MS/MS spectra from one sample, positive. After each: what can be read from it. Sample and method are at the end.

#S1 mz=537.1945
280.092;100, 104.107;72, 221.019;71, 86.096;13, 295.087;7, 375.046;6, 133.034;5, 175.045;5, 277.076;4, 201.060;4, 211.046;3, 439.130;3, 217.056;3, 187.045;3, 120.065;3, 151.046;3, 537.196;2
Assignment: Composition C16H40N2NaO12P2+; not identified further. Likely class: Glycerophospholipids. RT 68 s.
Peak formulas, by exact mass: 537.196 C16H40N2NaO12P2+ precursor; 280.092 C8H20NNaO6P+; 104.107 C5H14NO+; 86.096 C5H12N+

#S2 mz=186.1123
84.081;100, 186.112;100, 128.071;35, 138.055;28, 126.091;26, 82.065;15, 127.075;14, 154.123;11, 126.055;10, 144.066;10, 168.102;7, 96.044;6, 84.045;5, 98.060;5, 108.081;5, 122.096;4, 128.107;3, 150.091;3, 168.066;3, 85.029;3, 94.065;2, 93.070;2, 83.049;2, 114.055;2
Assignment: Composition C9H16NO3+; not identified further. RT 72 s.
Peak formulas, by exact mass: 186.112 C9H16NO3+ precursor; 168.102 C9H14NO2+ loss of H2O; 144.066 C6H10NO3+ loss of C3H6; 138.055 C7H8NO2+ loss of C2H8O; 128.071 C6H10NO2+ loss of C3H6O; 127.075 C7H11O2+ loss of C2H5NO; 126.091 C7H12NO+ loss of C2H4O2; 126.055 C6H8NO2+ loss of C3H8O; 122.096 C8H12N+ loss of CH2O2 + H2O; 108.081 C7H10N+ loss of C2H6O3; 98.060 C5H8NO+ loss of C4H8O2; 96.044 C5H6NO+ loss of C4H10O2; 84.081 C5H10N+; 84.045 C4H6NO+; 82.065 C5H8N+

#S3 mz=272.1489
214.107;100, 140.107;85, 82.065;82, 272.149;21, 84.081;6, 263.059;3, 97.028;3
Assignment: Tentative composition C13H22NO5+. RT 104 s.
Peak formulas, by exact mass: 272.149 C13H22NO5+ precursor; 214.107 C10H16NO4+ loss of C3H6O; 140.107 C8H14NO+; 84.081 C5H10N+; 82.065 C5H8N+

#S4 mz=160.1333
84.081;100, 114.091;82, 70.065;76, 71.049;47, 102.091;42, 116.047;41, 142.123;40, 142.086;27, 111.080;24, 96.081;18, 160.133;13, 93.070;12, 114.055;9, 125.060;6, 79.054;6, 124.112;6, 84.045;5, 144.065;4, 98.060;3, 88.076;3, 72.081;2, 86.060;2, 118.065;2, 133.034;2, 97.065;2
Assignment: Composition C8H18NO2+; not identified further. RT 71 s.
Peak formulas, by exact mass: 160.133 C8H18NO2+ precursor; 142.123 C8H16NO+ loss of H2O; 124.112 C8H14N+ loss of 2 H2O; 114.091 C6H12NO+ loss of C2H6O; 111.080 C7H11O+ loss of CH7NO; 102.091 C5H12NO+ loss of C3H6O; 96.081 C6H10N+ loss of C2H8O2; 93.070 C7H9+ loss of CH9NO2; 84.081 C5H10N+ loss of C3H8O2; 84.045 C4H6NO+ loss of C4H12O; 79.054 C6H7+ loss of C2H11NO2; 71.049 C4H7O+ loss of C4H11NO; 70.065 C4H8N+ loss of C4H10O2

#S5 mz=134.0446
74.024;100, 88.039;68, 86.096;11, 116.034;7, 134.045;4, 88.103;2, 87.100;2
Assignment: Composition C4H8NO4+; not identified further. Likely class: Carboxylic acids and derivatives. RT 76 s.
Peak formulas, by exact mass: 134.045 C4H8NO4+ precursor; 116.034 C4H6NO3+ loss of H2O; 88.039 C3H6NO2+ loss of CH2O2; 74.024 C2H4NO2+ loss of C2H4O2

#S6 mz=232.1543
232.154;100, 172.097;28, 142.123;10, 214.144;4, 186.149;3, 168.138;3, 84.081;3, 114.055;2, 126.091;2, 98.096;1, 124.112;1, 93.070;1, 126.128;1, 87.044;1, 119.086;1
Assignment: Composition C11H22NO4+; not identified further. RT 103 s.
Peak formulas, by exact mass: 232.154 C11H22NO4+ precursor; 214.144 C11H20NO3+ loss of H2O; 186.149 C10H20NO2+ loss of CH2O2; 172.097 C8H14NO3+ loss of C3H8O; 168.138 C10H18NO+ loss of CH2O2 + H2O; 142.123 C8H16NO+ loss of C3H6O3; 126.091 C7H12NO+; 114.055 C5H8NO2+; 84.081 C5H10N+

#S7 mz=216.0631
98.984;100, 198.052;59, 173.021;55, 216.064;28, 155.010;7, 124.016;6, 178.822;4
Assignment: [M+H]+ of C5H14NO6P: glycerol-3-phosphoethanolamine, NCCOP(=O)(O)OCC(O)CO. Likely class: Glycerophospholipids. RT 65 s.
Peak formulas, by exact mass: 216.064 C5H15NO6P+ precursor; 198.052 C5H13NO5P+ loss of H2O; 173.021 C3H10O6P+ loss of C2H5N; 155.010 C3H8O5P+ loss of C2H7NO; 124.016 C2H7NO3P+ loss of C3H8O3; 98.984 H4O4P+
Ranked candidates for C5H14NO6P [M+H]+: glycerol-3-phosphoethanolamine, NCCOP(=O)(O)OCC(O)CO (0.91); none of these (0.09)

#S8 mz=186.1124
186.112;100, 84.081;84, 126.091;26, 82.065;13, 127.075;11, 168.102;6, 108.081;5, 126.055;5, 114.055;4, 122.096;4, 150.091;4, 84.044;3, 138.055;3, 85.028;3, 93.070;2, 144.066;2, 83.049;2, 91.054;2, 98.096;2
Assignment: Composition C9H16NO3+; not identified further. RT 101 s.
Peak formulas, by exact mass: 186.112 C9H16NO3+ precursor; 168.102 C9H14NO2+ loss of H2O; 150.091 C9H12NO+ loss of 2 H2O; 127.075 C7H11O2+ loss of C2H5NO; 126.091 C7H12NO+ loss of C2H4O2; 126.055 C6H8NO2+ loss of C3H8O; 122.096 C8H12N+ loss of CH2O2 + H2O; 114.055 C5H8NO2+ loss of C4H8O; 108.081 C7H10N+ loss of C2H6O3; 84.081 C5H10N+; 82.065 C5H8N+

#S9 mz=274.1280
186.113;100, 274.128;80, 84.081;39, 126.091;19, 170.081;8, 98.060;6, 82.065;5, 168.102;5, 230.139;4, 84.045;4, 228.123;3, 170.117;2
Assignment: Tentative composition C12H20NO6+. RT 108 s.
Peak formulas, by exact mass: 274.128 C12H20NO6+ precursor; 186.113 C9H16NO3+ loss of C3H4O3; 170.081 C8H12NO3+; 168.102 C9H14NO2+; 126.091 C7H12NO+; 98.060 C5H8NO+; 84.081 C5H10N+; 82.065 C5H8N+

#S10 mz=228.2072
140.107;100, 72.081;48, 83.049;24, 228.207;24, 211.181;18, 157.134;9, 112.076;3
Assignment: Likely formula C12H25N3O ([M+H]+, ion C12H26N3O+). RT 99 s.
Peak formulas, by exact mass: 228.207 C12H26N3O+ precursor; 211.181 C12H23N2O+ loss of NH3; 157.134 C8H17N2O+ loss of C4H9N; 140.107 C8H14NO+ loss of C4H12N2; 83.049 C5H7O+; 72.081 C4H10N+
Ranked candidates for C12H25N3O [M+H]+: CC=C(C)C(=O)NCCCNCCCCN (in silico) (0.09); NCCCCNCCCNC(=O)C1CCC1 (in silico) (0.03); none of these (0.88)

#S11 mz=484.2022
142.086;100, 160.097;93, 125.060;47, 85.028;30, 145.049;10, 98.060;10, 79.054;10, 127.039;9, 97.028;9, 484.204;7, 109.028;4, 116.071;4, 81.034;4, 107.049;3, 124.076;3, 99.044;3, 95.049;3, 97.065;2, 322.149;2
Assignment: Composition C19H34NO13+; not identified further. RT 61 s.
Peak formulas, by exact mass: 484.204 C19H34NO13+ precursor; 160.097 C7H14NO3+; 145.049 C6H9O4+; 142.086 C7H12NO2+; 127.039 C6H7O3+; 125.060 C7H9O2+; 98.060 C5H8NO+; 97.028 C5H5O2+; 85.028 C4H5O2+; 79.054 C6H7+

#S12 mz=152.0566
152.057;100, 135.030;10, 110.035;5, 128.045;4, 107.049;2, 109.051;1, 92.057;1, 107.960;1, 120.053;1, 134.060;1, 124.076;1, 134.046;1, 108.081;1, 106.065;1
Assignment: Composition C5H6N5O+; not identified further. Likely class: Imidazopyrimidines. RT 76 s.
Peak formulas, by exact mass: 152.057 C5H6N5O+ precursor; 135.030 C5H3N4O+ loss of NH3; 134.046 C5H4N5+ loss of H2O; 110.035 C4H4N3O+ loss of CH2N2; 109.051 C4H5N4+ loss of HNCO

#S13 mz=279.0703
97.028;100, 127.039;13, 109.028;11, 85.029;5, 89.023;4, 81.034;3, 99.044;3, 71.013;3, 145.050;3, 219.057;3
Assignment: Composition C10H15O9+; not identified further. RT 128 s.
Peak formulas, by exact mass: 127.039 C6H7O3+; 109.028 C6H5O2+; 97.028 C5H5O2+; 89.023 C3H5O3+; 85.029 C4H5O2+

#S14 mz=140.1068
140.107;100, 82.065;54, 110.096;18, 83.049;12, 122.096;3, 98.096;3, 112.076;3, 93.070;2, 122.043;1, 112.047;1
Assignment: Composition C8H14NO+; not identified further. RT 73 s.
Peak formulas, by exact mass: 140.107 C8H14NO+ precursor; 122.096 C8H12N+ loss of H2O; 112.076 C6H10NO+ loss of C2H4; 110.096 C7H12N+ loss of CH2O; 98.096 C6H12N+ loss of C2H2O; 93.070 C7H9+ loss of CH5NO; 83.049 C5H7O+ loss of C3H7N; 82.065 C5H8N+ loss of C3H6O

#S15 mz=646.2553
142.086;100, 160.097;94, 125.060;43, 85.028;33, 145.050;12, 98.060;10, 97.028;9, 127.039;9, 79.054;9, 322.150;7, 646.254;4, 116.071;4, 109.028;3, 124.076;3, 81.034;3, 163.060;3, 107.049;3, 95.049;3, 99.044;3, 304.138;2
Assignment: Composition C25H44NO18+; not identified further. Likely class: Organooxygen compounds. RT 65 s.
Peak formulas, by exact mass: 646.254 C25H44NO18+ precursor; 322.150 C13H24NO8+; 160.097 C7H14NO3+; 145.050 C6H9O4+; 142.086 C7H12NO2+; 127.039 C6H7O3+; 125.060 C7H9O2+; 98.060 C5H8NO+; 97.028 C5H5O2+; 85.028 C4H5O2+; 79.054 C6H7+

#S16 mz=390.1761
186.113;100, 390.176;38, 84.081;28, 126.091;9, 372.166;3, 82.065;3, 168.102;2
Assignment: Tentative composition C17H28NO9+. RT 110 s.
Peak formulas, by exact mass: 390.176 C17H28NO9+ precursor; 186.113 C9H16NO3+; 126.091 C7H12NO+; 84.081 C5H10N+

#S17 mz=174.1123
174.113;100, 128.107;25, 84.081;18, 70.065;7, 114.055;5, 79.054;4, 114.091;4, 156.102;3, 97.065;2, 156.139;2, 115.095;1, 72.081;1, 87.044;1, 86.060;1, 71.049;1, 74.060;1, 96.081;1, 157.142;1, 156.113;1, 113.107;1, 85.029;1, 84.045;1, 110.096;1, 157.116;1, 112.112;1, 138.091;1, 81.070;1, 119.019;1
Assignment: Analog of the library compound (CCC(NC(C(=O)O)C(C)O)C(=O)O); mass difference -31.9898, -O2. Ion C8H16NO3+, neutral C8H15NO3. The formula is firmer than the structure. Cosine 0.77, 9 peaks. RT 77 s.
Peak formulas, by exact mass: 174.113 C8H16NO3+ precursor; 156.102 C8H14NO2+ loss of H2O; 138.091 C8H12NO+ loss of 2 H2O; 128.107 C7H14NO+ loss of CH2O2; 114.091 C6H12NO+ loss of C2H4O2; 110.096 C7H12N+ loss of CH2O2 + H2O; 96.081 C6H10N+ loss of C2H6O3; 87.044 C4H7O2+ loss of C4H9NO; 84.081 C5H10N+ loss of C3H6O3; 74.060 C3H8NO+; 70.065 C4H8N+

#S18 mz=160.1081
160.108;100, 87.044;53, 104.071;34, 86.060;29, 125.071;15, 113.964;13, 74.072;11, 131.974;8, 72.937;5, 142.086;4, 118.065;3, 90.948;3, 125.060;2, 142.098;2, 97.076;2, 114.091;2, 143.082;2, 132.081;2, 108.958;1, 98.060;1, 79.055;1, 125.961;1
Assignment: Likely formula C6H13N3O2 ([M+H]+, ion C6H14N3O2+). Likely class: Carboxylic acids and derivatives. RT 96 s.
Peak formulas, by exact mass: 160.108 C6H14N3O2+ precursor; 125.071 C6H9N2O+ loss of H2O + NH3; 104.071 C4H10NO2+ loss of C2H4N2; 87.044 C4H7O2+ loss of C2H7N3; 86.060 C4H8NO+ loss of C2H6N2O
Ranked candidates for C6H13N3O2 [M+H]+: 4-[(N'-methylcarbamimidoyl)amino]butanoic acid, CN=C(N)NCCCC(=O)O (0.48); none of these (0.52)

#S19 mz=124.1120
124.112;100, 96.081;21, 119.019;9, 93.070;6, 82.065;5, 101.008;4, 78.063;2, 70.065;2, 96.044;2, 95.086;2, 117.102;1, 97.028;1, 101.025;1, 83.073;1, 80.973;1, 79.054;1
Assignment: Composition C8H14N+; not identified further. RT 64 s.
Peak formulas, by exact mass: 124.112 C8H14N+ precursor; 96.081 C6H10N+ loss of C2H4; 95.086 C7H11+ loss of CH3N; 93.070 C7H9+ loss of CH5N; 82.065 C5H8N+ loss of C3H6; 79.054 C6H7+ loss of C2H7N; 70.065 C4H8N+ loss of C4H6

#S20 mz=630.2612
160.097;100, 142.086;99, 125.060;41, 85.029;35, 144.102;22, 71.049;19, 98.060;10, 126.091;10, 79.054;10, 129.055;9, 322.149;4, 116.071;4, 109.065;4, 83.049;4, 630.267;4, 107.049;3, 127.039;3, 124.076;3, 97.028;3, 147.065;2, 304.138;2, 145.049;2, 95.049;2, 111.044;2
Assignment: Composition C25H44NO17+; not identified further. Likely class: Organooxygen compounds. RT 70 s.
Peak formulas, by exact mass: 630.267 C25H44NO17+ precursor; 322.149 C13H24NO8+; 160.097 C7H14NO3+; 144.102 C7H14NO2+; 142.086 C7H12NO2+; 129.055 C6H9O3+; 126.091 C7H12NO+; 125.060 C7H9O2+; 116.071 C5H10NO2+; 98.060 C5H8NO+; 85.029 C4H5O2+; 79.054 C6H7+; 71.049 C4H7O+

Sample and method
Species: Solanum lycopersicum
MS platform: Q Exactive
Preparation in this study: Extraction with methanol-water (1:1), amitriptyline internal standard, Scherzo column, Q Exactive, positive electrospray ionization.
Extract: methanol-water (1:1)
Method: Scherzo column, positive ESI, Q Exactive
Material: Roots
Study: Tomato Endophyte Positive Mode
Accession: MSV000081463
